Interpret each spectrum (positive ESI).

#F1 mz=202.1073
over 50%:
125.060 [C7H9O2+], 185.081 [C9H13O4+]
15 to 50%:
139.075 [C8H11O2+], 167.070 [C9H11O3+]
4 to 15%:
55.018 [C3H3O+], 57.034 [C3H5O+], 71.050 [C4H7O+], 79.054 [C6H7+], 86.060, 93.070 [C7H9+], 95.049 [C6H7O+], 95.086 [C7H11+], 97.065 [C6H9O+], 98.060, 99.044 [C5H7O2+], 109.065 [C7H9O+], 111.080 [C7H11O+], 113.096 [C7H13O+], 121.065 [C8H9O+], 125.096 [C8H13O+], 126.063, 141.055 [C7H9O3+], 141.091 [C8H13O2+], 149.060 [C9H9O2+], 155.071 [C8H11O3+], 155.106, 168.074, 184.096 [C9H14NO3+], 186.085, 202.107 [C9H16NO4+ precursor]
ID: The ion is C9H16NO4+. Eluted at 1.0 min.

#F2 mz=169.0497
over 50%:
141.055 [C7H9O3+], 169.050 [C8H9O4+ precursor]
15 to 50%:
109.029 [C6H5O2+], 109.065, 123.081, 126.031 [C6H6O3+•], 151.076
4 to 15%:
67.055 [C5H7+], 81.034 [C5H5O+], 81.070 [C6H9+], 83.022, 84.960, 95.049 [C6H7O+], 95.086, 97.065 [C6H9O+], 105.070, 107.086, 111.044 [C6H7O2+], 116.966, 124.076, 125.060 [C7H9O2+], 128.951, 133.065, 142.058, 154.026
ID: Ion C8H9O4+, likely [M+H]+ of C8H8O4; structure open. Eluted at 1.2 min.
Chance of each structure for C8H8O4 [M+H]+: 2,6-Dimethoxyquinone, COC1=CC(=O)C=C(OC)C1=O (18%); 2,5-Dimethoxy-1,4-benzoquinone, COC1=CC(=O)C(OC)=CC1=O (14%); 4,5-dimethoxycyclohexa-3,5-diene-1,2-dione, COC1=CC(=O)C(=O)C=C1OC (5%); 3,5-dimethoxycyclohexa-3,5-diene-1,2-dione, COC1=CC(=O)C(=O)C(OC)=C1 (4%); other (59%)

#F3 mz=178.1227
over 50%:
178.123 [C11H16NO+ precursor]
15 to 50%:
58.066 [C3H8N+], 119.049 [C8H7O+]
4 to 15%:
73.029, 91.054 [C7H7+], 105.034 [C7H5O+], 128.951, 142.094, 146.962
up to 4%:
55.935, 56.965, 95.085 [C7H11+], 120.053, 124.084, 131.085 [C10H11+], 135.946, 149.012, 153.956, 155.974
ID: Ion C11H16NO+, likely [M+H]+ of C11H15NO; structure open. Eluted at 1.4 min.

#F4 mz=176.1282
over 50%:
141.091 [C8H13O2+]
15 to 50%:
123.080 [C8H11O+]
4 to 15%:
81.070 [C6H9+], 85.028 [C4H5O2+], 95.086 [C7H11+], 97.065 [C6H9O+], 125.003, 128.951, 142.094, 146.961
ID: Ion C8H18NO3+, likely [M+NH4]+ of C8H14O3; structure open. Eluted at 1.4 min.
Chance of each structure for C8H14O3 [M+NH4]+: 5-ethyl-5-[(1R)-1-hydroxyethyl]oxolan-2-one, CCC1(C(C)O)CCC(=O)O1 (5%); 4-ethyl-5-oxohexanoic acid, CCC(CCC(=O)O)C(C)=O (5%); 6-(1-hydroxyethyl)-5-methyloxan-2-one, CC(O)C1OC(=O)CCC1C (4%); other (86%)

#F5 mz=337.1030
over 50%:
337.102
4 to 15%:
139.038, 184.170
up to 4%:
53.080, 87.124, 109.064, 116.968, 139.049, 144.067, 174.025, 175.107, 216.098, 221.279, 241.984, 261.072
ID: Unassigned. Eluted at 1.5 min.

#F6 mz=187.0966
over 50%:
123.080 [C8H11O+]
15 to 50%:
81.070 [C6H9+], 95.086 [C7H11+], 151.075 [C9H11O2+], 169.086 [C9H13O3+]
4 to 15%:
79.054 [C6H7+], 105.070 [C8H9+], 124.084, 141.091 [C8H13O2+], 152.079, 187.096 [C9H15O4+ precursor]
ID: The ion is C9H15O4+. Eluted at 1.7 min.

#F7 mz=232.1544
over 50%:
84.960, 95.049 [C6H7O+], 97.065 [C6H9O+], 99.044 [C5H7O2+], 197.081, 204.933, 215.092
15 to 50%:
85.028 [C4H5O2+], 86.060, 107.086 [C8H11+], 109.065 [C7H9O+], 113.060 [C6H9O2+], 123.080 [C8H11O+], 125.097 [C8H13O+], 137.060 [C8H9O2+], 141.091 [C8H13O2+], 151.076 [C9H11O2+], 153.091 [C9H13O2+], 155.070 [C8H11O3+], 158.928, 169.086 [C9H13O3+], 176.938, 179.070, 187.028, 205.039, 208.955, 213.044, 232.155 [C11H22NO4+ precursor]
4 to 15%:
86.097, 93.070 [C7H9+], 105.070 [C8H9+], 125.060 [C7H9O2+], 127.075 [C7H11O2+], 139.075 [C8H11O2+], 153.031, 185.081
ID: The ion is C11H22NO4+. Eluted at 1.0 min.

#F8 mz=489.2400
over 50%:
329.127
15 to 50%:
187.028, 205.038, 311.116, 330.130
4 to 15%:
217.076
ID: No confident match or formula. Eluted at 1.0 min.

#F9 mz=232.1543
over 50%:
85.029 [C4H5O2+]
15 to 50%:
173.081 [C8H13O4+], 232.154 [C11H22NO4+ precursor]
4 to 15%:
60.081 [C3H10N+], 81.070 [C6H9+], 84.960, 86.032, 187.028, 215.059
ID: [M+H]+ of CAR 4:0, C11H21NO4 (rule-based lipid annotation). The spectrum gives chain length, not branching or attachment site. Eluted at 0.8 min.

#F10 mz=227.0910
over 50%:
167.070 [C9H11O3+], 178.063 [C10H10O3+•], 227.090 [C11H15O5+ precursor]
15 to 50%:
125.060 [C7H9O2+], 139.075 [C8H11O2+], 166.063 [C9H10O3+•], 181.086 [C10H13O3+], 195.065 [C10H11O4+], 209.081 [C11H13O4+]
4 to 15%:
81.070 [C6H9+], 95.049 [C6H7O+], 99.044 [C5H7O2+], 107.086 [C8H11+], 109.065 [C7H9O+], 109.101 [C8H13+], 121.101 [C9H13+], 123.080 [C8H11O+], 135.044 [C8H7O2+], 137.060 [C8H9O2+], 145.101, 149.096 [C10H13O+], 151.076 [C9H11O2+], 152.047, 153.055 [C8H9O3+], 155.070 [C8H11O3+], 163.039 [C9H7O3+], 163.112, 167.107, 168.074, 179.066, 183.065 [C9H11O4+], 191.107, 196.072, 203.059, 209.117, 210.085
ID: The ion is C11H15O5+. Eluted at 1.7 min.

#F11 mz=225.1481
over 50%:
99.044 [C5H7O2+], 119.086 [C9H11+], 121.101 [C9H13+], 123.080 [C8H11O+], 149.096 [C10H13O+], 207.137 [C13H19O2+]
15 to 50%:
69.034 [C4H5O+], 71.049 [C4H7O+], 93.070 [C7H9+], 95.049 [C6H7O+], 95.086 [C7H11+], 97.065 [C6H9O+], 97.101 [C7H13+], 105.070 [C8H9+], 107.086 [C8H11+], 109.065 [C7H9O+], 109.101 [C8H13+], 111.080 [C7H11O+], 121.065 [C8H9O+], 125.096 [C8H13O+], 137.096 [C9H13O+], 139.075 [C8H11O2+], 143.107 [C8H15O2+], 147.080 [C10H11O+], 147.117 [C11H15+], 161.096 [C11H13O+], 161.133 [C12H17+], 165.090 [C10H13O2+], 165.127 [C11H17O+], 167.070 [C9H11O3+], 167.107 [C10H15O2+], 179.106 [C11H15O2+], 179.143 [C12H19O+], 189.127 [C13H17O+], 207.102, 225.148 [C13H21O3+ precursor]
ID: The ion is C13H21O3+. Eluted at 2.0 min.

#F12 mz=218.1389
over 50%:
87.044 [C4H7O2+], 137.060 [C8H9O2+], 155.070 [C8H11O3+], 165.091 [C10H13O2+], 183.102 [C10H15O3+], 194.944
15 to 50%:
61.040, 81.070 [C6H9+], 83.050 [C5H7O+], 93.070 [C7H9+], 95.049 [C6H7O+], 95.086 [C7H11+], 97.065 [C6H9O+], 99.044 [C5H7O2+], 101.060 [C5H9O2+], 111.081 [C7H11O+], 119.086 [C9H11+], 123.080 [C8H11O+], 125.060 [C7H9O2+], 137.096 [C9H13O+], 139.076 [C8H11O2+], 141.091 [C8H13O2+], 153.091 [C9H13O2+], 155.107 [C9H15O2+], 173.081 [C8H13O4+], 181.086, 182.090, 183.066, 201.075
4 to 15%:
60.045, 71.049 [C4H7O+], 127.075 [C7H11O2+], 135.081 [C9H11O+], 149.012, 156.102 [C8H14NO2+], 172.953
ID: Ion C10H20NO4+, likely [M+NH4]+ of C10H16O4; structure open. Eluted at 1.4 min.

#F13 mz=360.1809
over 50%:
163.075 [C10H11O2+]
15 to 50%:
105.034 [C7H5O+], 199.144
4 to 15%:
85.029 [C4H5O2+], 97.028 [C5H5O2+], 135.091, 149.060 [C9H9O2+], 181.134, 203.053, 301.135
ID: The ion is C20H26NO5+. Eluted at 0.6 min.

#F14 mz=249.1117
over 50%:
249.112 [C14H17O4+ precursor]
15 to 50%:
159.081 [C11H11O+], 187.075 [C12H11O2+]
4 to 15%:
129.070 [C10H9+], 131.086 [C10H11+], 141.091 [C8H13O2+], 157.065 [C11H9O+], 161.096 [C11H13O+], 171.080 [C12H11O+], 189.091 [C12H13O2+], 204.078 [C12H12O3+•], 231.102 [C14H15O3+]
up to 4%:
97.065 [C6H9O+], 128.062, 133.065 [C9H9O+], 141.070 [C11H9+], 143.086 [C11H11+], 144.057, 145.065 [C10H9O+], 146.073, 153.070 [C12H9+], 160.084, 169.076, 170.072, 173.060 [C11H9O2+], 175.075 [C11H11O2+], 187.133, 188.079, 190.095, 199.075 [C13H11O2+], 203.071 [C12H11O3+], 205.083, 216.078 [C13H12O3+•], 217.085 [C13H13O3+], 219.101 [C13H15O3+], 221.117 [C13H17O3+]
ID: The ion is C14H17O4+. Eluted at 2.1 min.

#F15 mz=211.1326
over 50%:
99.044 [C5H7O2+]
15 to 50%:
95.049 [C6H7O+], 98.060, 109.065 [C7H9O+], 116.071, 149.060 [C9H9O2+], 169.122 [C10H17O2+]
4 to 15%:
71.049 [C4H7O+], 87.044 [C4H7O2+], 93.070 [C7H9+], 95.086 [C7H11+], 100.047, 105.034 [C7H5O+], 123.080 [C8H11O+], 133.101 [C10H13+], 135.080 [C9H11O+], 151.112 [C10H15O+], 153.091 [C9H13O2+], 211.130
ID: The ion is C12H19O3+. Eluted at 1.7 min.

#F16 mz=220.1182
over 50%:
185.081 [C9H13O4+]
15 to 50%:
84.960, 90.977, 121.065 [C8H9O+], 125.060 [C7H9O2+], 139.075 [C8H11O2+], 143.070 [C7H11O3+], 149.060 [C9H9O2+], 167.070 [C9H11O3+], 201.044, 203.091 [C9H15O5+]
4 to 15%:
56.965, 67.055 [C5H7+], 69.070 [C5H9+], 79.055 [C6H7+], 81.070 [C6H9+], 85.028 [C4H5O2+], 87.044 [C4H7O2+], 95.085 [C7H11+], 97.065 [C6H9O+], 101.024 [C4H5O3+], 107.049 [C7H7O+], 109.065 [C7H9O+], 123.081 [C8H11O+], 141.055 [C7H9O3+], 141.091 [C8H13O2+], 173.048, 186.085, 191.058, 192.069, 203.066
ID: Ion C9H18NO5+, likely [M+NH4]+ of C9H14O5; structure open. Eluted at 0.8 min.
Chance of each structure for C9H14O5 [M+NH4]+: 3-hydroxy-4-(6-oxooxan-2-yl)butanoic acid, O=C(O)CC(O)CC1CCCC(=O)O1 (4%); 4-oxononanedioic acid, O=C(O)CCCCC(=O)CCC(=O)O (4%); O=C(O)CCC1CCC(CC(=O)O)O1 (in silico) (3%); other (89%)

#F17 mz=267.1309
over 50%:
267.132 [C11H20N2NaO4+ precursor]
15 to 50%:
73.029 [C3H5O2+]
4 to 15%:
74.097 [C4H12N+], 89.060 [C4H9O2+], 133.086 [C6H13O3+], 222.113
up to 4%:
55.019 [C3H3O+], 81.070 [C6H9+], 84.960, 87.044 [C4H7O2+], 97.065 [C6H9O+], 123.081 [C8H11O+], 124.952, 163.076 [C10H11O2+], 179.100, 180.102 [C10H14NO2+], 195.124, 195.218, 207.099 [C10H16NaO3+], 227.021, 248.128
ID: The ion is C11H20N2NaO4+. Another ion of the same compound would help confirm this. Eluted at 0.7 min.

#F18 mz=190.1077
over 50%:
127.076 [C7H11O2+], 137.060 [C8H9O2+], 139.982, 167.977, 173.081 [C8H13O4+]
15 to 50%:
69.070 [C5H9+], 84.960, 93.070 [C7H9+], 97.065 [C6H9O+], 99.044 [C5H7O2+], 105.963, 109.065 [C7H9O+], 116.966, 147.117, 155.070 [C8H11O3+]
4 to 15%:
55.055 [C4H7+], 67.055 [C5H7+], 71.050 [C4H7O+], 73.029 [C3H5O2+], 81.070 [C6H9+], 83.086 [C6H11+], 85.065 [C5H9O+], 87.044 [C4H7O2+], 102.055, 107.086, 111.080 [C7H11O+], 113.060 [C6H9O2+], 121.966, 125.096, 128.107, 145.101, 153.091, 166.981, 171.116, 174.084, 190.108 [C8H16NO4+ precursor]
ID: Ion C8H16NO4+, likely [M+NH4]+ of C8H12O4; structure open. Eluted at 1.2 min.

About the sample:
Species: Homo sapiens
Acquired on: Q Exactive
Extract: ethanol-water (9:1)
Time: day 5
Material: oral cavity swab
Method: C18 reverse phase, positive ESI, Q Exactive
Keywords: SEED, untargeted metabolomics, fecal
Repository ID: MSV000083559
